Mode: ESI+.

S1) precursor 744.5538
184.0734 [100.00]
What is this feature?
C41H79NO8P+; most likely C41H78NO8P as [M+H]+. No structure assigned. Retention time: 9.8 min. Collision energy 30.
Fragment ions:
  m/z 184.0734 C5H15NO4P+

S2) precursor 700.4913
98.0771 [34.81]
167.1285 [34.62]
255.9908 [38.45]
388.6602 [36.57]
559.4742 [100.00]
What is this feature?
PE 33:3, C38H70NO8P, [M+H]+; phosphatidylethanolamine by its class-specific fragments. Retention time: 9.8 min. Collision energy 30.

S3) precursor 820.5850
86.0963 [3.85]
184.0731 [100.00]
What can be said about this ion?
C47H83NO8P+; most likely C47H82NO8P as [M+H]+. No structure assigned. Retention time: 9.9 min. Collision energy 30.
Fragment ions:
  m/z 184.0731 C5H15NO4P+

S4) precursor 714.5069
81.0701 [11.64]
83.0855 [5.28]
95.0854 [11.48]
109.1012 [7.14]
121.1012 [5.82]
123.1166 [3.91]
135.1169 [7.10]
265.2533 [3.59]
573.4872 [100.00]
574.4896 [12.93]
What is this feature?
PE 34:3, C39H72NO8P, [M+H]+; phosphatidylethanolamine by its class-specific fragments. Only the total of carbons and double bonds is known. Retention time: 9.9 min. Collision energy 30.
Fragment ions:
  m/z 573.4872 C37H65O4+
  m/z 135.1169 C10H15+
  m/z 121.1012 C9H13+
  m/z 109.1012 C8H13+
  m/z 95.0854 C7H11+
  m/z 83.0855 C6H11+
  m/z 81.0701 C6H9+

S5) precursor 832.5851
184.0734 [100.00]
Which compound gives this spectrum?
C48H83NO8P+; most likely C48H82NO8P as [M+H]+. No structure assigned. Retention time: 9.9 min. Collision energy 30.
Fragment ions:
  m/z 184.0734 C5H15NO4P+

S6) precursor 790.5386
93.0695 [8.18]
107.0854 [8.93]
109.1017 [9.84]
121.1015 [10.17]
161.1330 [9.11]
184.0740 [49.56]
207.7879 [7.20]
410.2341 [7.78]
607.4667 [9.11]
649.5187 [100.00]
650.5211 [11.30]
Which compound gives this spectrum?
Composition C45H77NO8P+; not identified further. Retention time: 9.9 min. Collision energy 30.
Fragment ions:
  m/z 649.5187 C43H69O4+
  m/z 184.0740 C5H15NO4P+
  m/z 161.1330 C12H17+
  m/z 121.1015 C9H13+
  m/z 109.1017 C8H13+
  m/z 107.0854 C8H11+
  m/z 93.0695 C7H9+

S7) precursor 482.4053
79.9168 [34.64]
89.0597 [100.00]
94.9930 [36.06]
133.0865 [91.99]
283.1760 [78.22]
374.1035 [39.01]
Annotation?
C25H56NO7+; most likely C25H52O7 as [M+NH4]+. No structure assigned. Retention time: 9.9 min. Collision energy 30.
Chance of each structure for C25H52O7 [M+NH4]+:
  CCCCCCCCCCCCCOCCOCCOCCOCCOCCOCCO (0.30)
  CCCCCCCCCCCC(C)OCCOCCOCCOCCOCCOCCO (in silico) (0.04)
  CC(C)CCCCCCCCCCOCCOCCOCCOCCOCCOCCO (0.03)
  not listed (0.63)

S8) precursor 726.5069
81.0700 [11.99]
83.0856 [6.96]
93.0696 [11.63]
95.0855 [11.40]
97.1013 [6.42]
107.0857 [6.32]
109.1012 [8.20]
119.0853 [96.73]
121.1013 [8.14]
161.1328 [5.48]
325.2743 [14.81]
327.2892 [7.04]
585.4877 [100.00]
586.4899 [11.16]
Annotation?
PE 35:4, C40H72NO8P, [M+H]+; phosphatidylethanolamine by its class-specific fragments. Retention time: 10.0 min. Collision energy 30.
Fragment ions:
  m/z 585.4877 C38H65O4+
  m/z 327.2892 C20H39O3+
  m/z 161.1328 C12H17+
  m/z 121.1013 C9H13+
  m/z 119.0853 C9H11+
  m/z 109.1012 C8H13+
  m/z 107.0857 C8H11+
  m/z 97.1013 C7H13+
  m/z 95.0855 C7H11+
  m/z 93.0696 C7H9+
  m/z 83.0856 C6H11+
  m/z 81.0700 C6H9+

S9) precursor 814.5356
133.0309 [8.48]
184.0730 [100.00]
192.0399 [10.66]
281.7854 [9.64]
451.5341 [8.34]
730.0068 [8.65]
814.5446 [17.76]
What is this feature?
Composition C45H78NNaO8P+; not identified further. Likely class: Glycerophospholipids. This ion alone may not settle the call. Retention time: 10.0 min. Collision energy 30.
Fragment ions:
  m/z 192.0399 C4H12NNaO4P+

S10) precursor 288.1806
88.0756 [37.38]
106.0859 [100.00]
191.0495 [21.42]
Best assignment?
Composition C14H26NO5+; not identified further. Retention time: 10.0 min. Collision energy 30.
Fragment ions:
  m/z 106.0859 C4H12NO2+
  m/z 88.0756 C4H10NO+

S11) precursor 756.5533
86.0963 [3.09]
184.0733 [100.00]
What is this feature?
C42H79NO8P+; most likely C42H78NO8P as [M+H]+. No structure assigned. Retention time: 10.1 min. Collision energy 30.
Fragment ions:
  m/z 184.0733 C5H15NO4P+

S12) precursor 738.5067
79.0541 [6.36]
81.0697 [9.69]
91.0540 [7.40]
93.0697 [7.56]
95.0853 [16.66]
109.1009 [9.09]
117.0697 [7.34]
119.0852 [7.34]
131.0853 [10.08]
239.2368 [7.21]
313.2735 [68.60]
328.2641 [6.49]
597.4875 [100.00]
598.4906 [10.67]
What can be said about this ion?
Lipid: PE 36:5 (C41H72NO8P, [M+H]+). Retention time: 10.1 min. Collision energy 30.
Fragment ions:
  m/z 597.4875 C39H65O4+
  m/z 313.2735 C19H37O3+
  m/z 239.2368 C16H31O+
  m/z 131.0853 C10H11+
  m/z 119.0852 C9H11+
  m/z 117.0697 C9H9+
  m/z 109.1009 C8H13+
  m/z 95.0853 C7H11+
  m/z 93.0697 C7H9+
  m/z 91.0540 C7H7+
  m/z 81.0697 C6H9+
  m/z 79.0541 C6H7+

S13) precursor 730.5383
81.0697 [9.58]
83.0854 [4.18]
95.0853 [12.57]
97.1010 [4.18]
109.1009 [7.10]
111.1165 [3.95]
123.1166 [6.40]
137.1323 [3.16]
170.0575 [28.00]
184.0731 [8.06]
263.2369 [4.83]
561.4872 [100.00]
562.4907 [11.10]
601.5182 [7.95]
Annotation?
C40H77NO8P+; most likely C40H76NO8P as [M+H]+. No structure assigned. Likely class: Glycerophospholipids. Retention time: 10.1 min. Collision energy 30.
Chance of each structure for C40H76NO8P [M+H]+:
  PE-NMe2(18:2(9Z,12Z)/15:0), CCCCCC=CCC=CCCCCCCCC(=O)OCC(COP(=O)(O)OCCN(C)C)OC(=O)CCCCCCCCCCCCCC (0.29)
  PE-NMe2(15:0/18:2(9Z,12Z)), CCCCCC=CCC=CCCCCCCCC(=O)OC(COC(=O)CCCCCCCCCCCCCC)COP(=O)(O)OCCN(C)C (0.27)
  not listed (0.44)
Fragment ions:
  m/z 601.5182 C39H69O4+
  m/z 561.4872 C36H65O4+
  m/z 263.2369 C18H31O+
  m/z 184.0731 C5H15NO4P+
  m/z 170.0575 C4H13NO4P+
  m/z 123.1166 C9H15+
  m/z 109.1009 C8H13+
  m/z 97.1010 C7H13+
  m/z 95.0853 C7H11+
  m/z 83.0854 C6H11+
  m/z 81.0697 C6H9+

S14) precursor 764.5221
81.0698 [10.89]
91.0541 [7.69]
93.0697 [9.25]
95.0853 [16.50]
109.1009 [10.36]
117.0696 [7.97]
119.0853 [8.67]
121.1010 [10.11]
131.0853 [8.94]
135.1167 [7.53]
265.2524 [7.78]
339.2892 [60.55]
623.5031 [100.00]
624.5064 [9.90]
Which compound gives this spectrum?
Lipid: PE 38:6 (C43H74NO8P, [M+H]+). Only the total of carbons and double bonds is known. Retention time: 10.2 min. Collision energy 30.
Fragment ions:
  m/z 623.5031 C41H67O4+
  m/z 339.2892 C21H39O3+
  m/z 265.2524 C18H33O+
  m/z 135.1167 C10H15+
  m/z 131.0853 C10H11+
  m/z 121.1010 C9H13+
  m/z 119.0853 C9H11+
  m/z 117.0696 C9H9+
  m/z 109.1009 C8H13+
  m/z 95.0853 C7H11+
  m/z 93.0697 C7H9+
  m/z 91.0541 C7H7+
  m/z 81.0698 C6H9+

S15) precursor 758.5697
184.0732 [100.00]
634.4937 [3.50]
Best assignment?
[M+H]+ of PC 34:2, C42H80NO8P. Retention time: 10.3 min. Collision energy 30.
Fragment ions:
  m/z 184.0732 C5H15NO4P+

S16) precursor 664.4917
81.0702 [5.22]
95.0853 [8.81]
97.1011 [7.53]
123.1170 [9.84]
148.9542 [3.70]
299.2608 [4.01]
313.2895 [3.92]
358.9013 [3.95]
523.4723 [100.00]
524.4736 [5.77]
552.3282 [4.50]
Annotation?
Fragments are those of a phosphatidylethanolamine. Mass fits PE 30:0, C35H70NO8P, as [M+H]+. Retention time: 10.3 min. Collision energy 30.
Fragment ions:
  m/z 523.4723 C33H63O4+
  m/z 123.1170 C9H15+
  m/z 97.1011 C7H13+
  m/z 95.0853 C7H11+
  m/z 81.0702 C6H9+

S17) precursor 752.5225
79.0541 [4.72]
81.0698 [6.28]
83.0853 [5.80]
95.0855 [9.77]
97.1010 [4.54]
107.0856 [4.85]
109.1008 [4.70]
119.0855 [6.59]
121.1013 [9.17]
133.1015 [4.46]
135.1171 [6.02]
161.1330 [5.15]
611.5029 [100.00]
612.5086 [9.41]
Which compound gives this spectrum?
Level 3: PE 37:5 | C42H74NO8P | [M+H]+. Retention time: 10.4 min. Collision energy 30.
Fragment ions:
  m/z 611.5029 C40H67O4+
  m/z 161.1330 C12H17+
  m/z 135.1171 C10H15+
  m/z 133.1015 C10H13+
  m/z 121.1013 C9H13+
  m/z 119.0855 C9H11+
  m/z 109.1008 C8H13+
  m/z 107.0856 C8H11+
  m/z 97.1010 C7H13+
  m/z 95.0855 C7H11+
  m/z 83.0853 C6H11+
  m/z 81.0698 C6H9+
  m/z 79.0541 C6H7+

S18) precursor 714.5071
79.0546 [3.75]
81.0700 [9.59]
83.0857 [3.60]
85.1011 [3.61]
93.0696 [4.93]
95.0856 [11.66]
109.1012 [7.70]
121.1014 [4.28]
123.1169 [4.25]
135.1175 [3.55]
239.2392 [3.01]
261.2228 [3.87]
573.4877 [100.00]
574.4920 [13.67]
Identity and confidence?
Fragments are those of a phosphatidylethanolamine. Mass fits PE 34:3, C39H72NO8P, as [M+H]+. Retention time: 10.4 min. Collision energy 30.
Fragment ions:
  m/z 573.4877 C37H65O4+
  m/z 123.1169 C9H15+
  m/z 121.1014 C9H13+
  m/z 109.1012 C8H13+
  m/z 95.0856 C7H11+
  m/z 93.0696 C7H9+
  m/z 81.0700 C6H9+

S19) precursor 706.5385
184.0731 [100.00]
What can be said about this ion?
phosphatidylcholine; PC 30:0; C38H76NO8P; [M+H]+. Retention time: 10.4 min. Collision energy 30.
Fragment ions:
  m/z 184.0731 C5H15NO4P+

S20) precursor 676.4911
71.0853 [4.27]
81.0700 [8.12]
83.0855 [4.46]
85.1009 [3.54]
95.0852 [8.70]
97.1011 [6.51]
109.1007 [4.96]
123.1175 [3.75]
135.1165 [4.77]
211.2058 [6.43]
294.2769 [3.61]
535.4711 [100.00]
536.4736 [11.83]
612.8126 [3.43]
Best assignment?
phosphatidylethanolamine; PE 31:1; C36H70NO8P; [M+H]+. Retention time: 10.4 min. Collision energy 30.
Fragment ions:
  m/z 535.4711 C34H63O4+
  m/z 211.2058 C14H27O+
  m/z 135.1165 C10H15+
  m/z 109.1007 C8H13+
  m/z 97.1011 C7H13+
  m/z 95.0852 C7H11+
  m/z 83.0855 C6H11+
  m/z 81.0700 C6H9+
  m/z 71.0853 C5H11+

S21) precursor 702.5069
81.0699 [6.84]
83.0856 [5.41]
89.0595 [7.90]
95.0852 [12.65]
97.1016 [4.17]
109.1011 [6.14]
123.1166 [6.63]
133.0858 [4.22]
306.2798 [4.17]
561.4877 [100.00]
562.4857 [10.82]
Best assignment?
PE 33:2, C38H72NO8P, [M+H]+; phosphatidylethanolamine by its class-specific fragments. Retention time: 10.4 min. Collision energy 30.
Fragment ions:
  m/z 561.4877 C36H65O4+
  m/z 123.1166 C9H15+
  m/z 109.1011 C8H13+
  m/z 97.1016 C7H13+
  m/z 95.0852 C7H11+
  m/z 83.0856 C6H11+
  m/z 81.0699 C6H9+

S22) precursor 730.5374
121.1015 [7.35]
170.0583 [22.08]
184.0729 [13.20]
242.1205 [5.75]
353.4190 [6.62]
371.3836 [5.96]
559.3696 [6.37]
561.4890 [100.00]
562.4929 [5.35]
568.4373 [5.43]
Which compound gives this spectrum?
C40H77NO8P+; most likely C40H76NO8P as [M+H]+. No structure assigned. Likely class: Glycerophospholipids. Retention time: 10.5 min. Collision energy 30.
Chance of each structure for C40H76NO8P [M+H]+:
  PE-NMe2(18:2(9Z,12Z)/15:0), CCCCCC=CCC=CCCCCCCCC(=O)OCC(COP(=O)(O)OCCN(C)C)OC(=O)CCCCCCCCCCCCCC (0.29)
  PE-NMe2(15:0/18:2(9Z,12Z)), CCCCCC=CCC=CCCCCCCCC(=O)OC(COC(=O)CCCCCCCCCCCCCC)COP(=O)(O)OCCN(C)C (0.27)
  not listed (0.44)
Fragment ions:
  m/z 561.4890 C39H63NO+•
  m/z 184.0729 C5H15NO4P+
  m/z 170.0583 C4H13NO4P+
  m/z 121.1015 C9H13+

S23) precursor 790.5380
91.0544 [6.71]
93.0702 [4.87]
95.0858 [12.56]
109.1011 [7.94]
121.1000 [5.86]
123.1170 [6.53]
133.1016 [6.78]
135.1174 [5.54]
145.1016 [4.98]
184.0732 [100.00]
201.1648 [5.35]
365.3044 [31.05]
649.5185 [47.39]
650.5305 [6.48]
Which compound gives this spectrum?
Composition C45H77NO8P+; not identified further. Retention time: 10.6 min. Collision energy 30.
Fragment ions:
  m/z 649.5185 C43H69O4+
  m/z 365.3044 C23H41O3+
  m/z 184.0732 C5H15NO4P+
  m/z 145.1016 C11H13+
  m/z 135.1174 C10H15+
  m/z 133.1016 C10H13+
  m/z 123.1170 C9H15+
  m/z 121.1000 C9H13+
  m/z 109.1011 C8H13+
  m/z 95.0858 C7H11+
  m/z 93.0702 C7H9+
  m/z 91.0544 C7H7+

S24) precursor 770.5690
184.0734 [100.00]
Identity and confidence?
Composition C43H81NO8P+; not identified further. Retention time: 10.6 min. Collision energy 30.
Fragment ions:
  m/z 184.0734 C5H15NO4P+

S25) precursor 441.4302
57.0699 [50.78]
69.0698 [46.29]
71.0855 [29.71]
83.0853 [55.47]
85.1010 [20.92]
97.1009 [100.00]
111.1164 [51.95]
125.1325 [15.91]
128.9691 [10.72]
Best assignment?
Composition C28H57O3+; not identified further. Retention time: 10.6 min. Collision energy 30.
Fragment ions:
  m/z 125.1325 C9H17+
  m/z 111.1164 C8H15+
  m/z 97.1009 C7H13+
  m/z 85.1010 C6H13+
  m/z 83.0853 C6H11+
  m/z 71.0855 C5H11+
  m/z 69.0698 C5H9+
  m/z 57.0699 C4H9+

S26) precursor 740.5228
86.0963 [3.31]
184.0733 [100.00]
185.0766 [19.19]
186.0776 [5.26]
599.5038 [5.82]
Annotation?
Composition C41H75NO8P+; not identified further. Likely class: Glycerophospholipids. Retention time: 10.7 min. Collision energy 30.
Fragment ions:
  m/z 599.5038 C39H67O4+
  m/z 184.0733 C5H15NO4P+

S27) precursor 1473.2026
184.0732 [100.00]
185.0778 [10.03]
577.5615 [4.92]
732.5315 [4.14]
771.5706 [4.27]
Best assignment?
No annotation. Retention time: 10.7 min. Collision energy 30.

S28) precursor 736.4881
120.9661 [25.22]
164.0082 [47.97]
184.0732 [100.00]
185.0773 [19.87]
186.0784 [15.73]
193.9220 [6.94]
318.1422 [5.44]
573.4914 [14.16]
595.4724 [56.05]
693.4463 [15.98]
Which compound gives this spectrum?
Composition C39H72NNaO8P+; not identified further. Likely class: Glycerophospholipids. Retention time: 10.7 min. Collision energy 30.
Fragment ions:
  m/z 693.4463 C37H67NaO8P+ loss of C2H5N
  m/z 595.4724 C35H66NO4P+•
  m/z 164.0082 C2H8NNaO4P+

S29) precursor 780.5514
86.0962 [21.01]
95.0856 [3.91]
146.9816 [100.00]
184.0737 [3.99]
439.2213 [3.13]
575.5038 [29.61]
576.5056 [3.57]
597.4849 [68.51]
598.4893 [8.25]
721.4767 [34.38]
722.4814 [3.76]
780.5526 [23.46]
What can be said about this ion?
C42H80NNaO8P+; most likely C42H80NO8P as [M+Na]+. No structure assigned. Likely class: Glycerophospholipids. Retention time: 10.8 min. Collision energy 30.
Fragment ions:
  m/z 780.5526 C42H80NNaO8P+ (precursor)
  m/z 721.4767 C39H71NaO8P+ loss of C3H9N
  m/z 575.5038 C37H67O4+
  m/z 146.9816 C2H5NaO4P+
  m/z 86.0962 C5H12N+

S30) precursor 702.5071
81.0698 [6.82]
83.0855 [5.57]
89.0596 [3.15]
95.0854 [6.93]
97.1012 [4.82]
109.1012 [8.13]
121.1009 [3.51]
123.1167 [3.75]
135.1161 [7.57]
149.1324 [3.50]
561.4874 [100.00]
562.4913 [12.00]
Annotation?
Fragments are those of a phosphatidylethanolamine. Mass fits PE 33:2, C38H72NO8P, as [M+H]+. Retention time: 10.8 min. Collision energy 30.
Fragment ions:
  m/z 561.4874 C36H65O4+
  m/z 135.1161 C10H15+
  m/z 109.1012 C8H13+
  m/z 97.1012 C7H13+
  m/z 95.0854 C7H11+
  m/z 83.0855 C6H11+
  m/z 81.0698 C6H9+

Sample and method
Acquired on: Thermo Orbitrap ID-X Tribrid
Study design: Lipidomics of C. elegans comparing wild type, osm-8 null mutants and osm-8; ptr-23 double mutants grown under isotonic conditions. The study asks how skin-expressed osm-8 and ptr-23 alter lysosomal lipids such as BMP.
Method: positive mode lipidomics, C18
Run type: pooled QC
Sample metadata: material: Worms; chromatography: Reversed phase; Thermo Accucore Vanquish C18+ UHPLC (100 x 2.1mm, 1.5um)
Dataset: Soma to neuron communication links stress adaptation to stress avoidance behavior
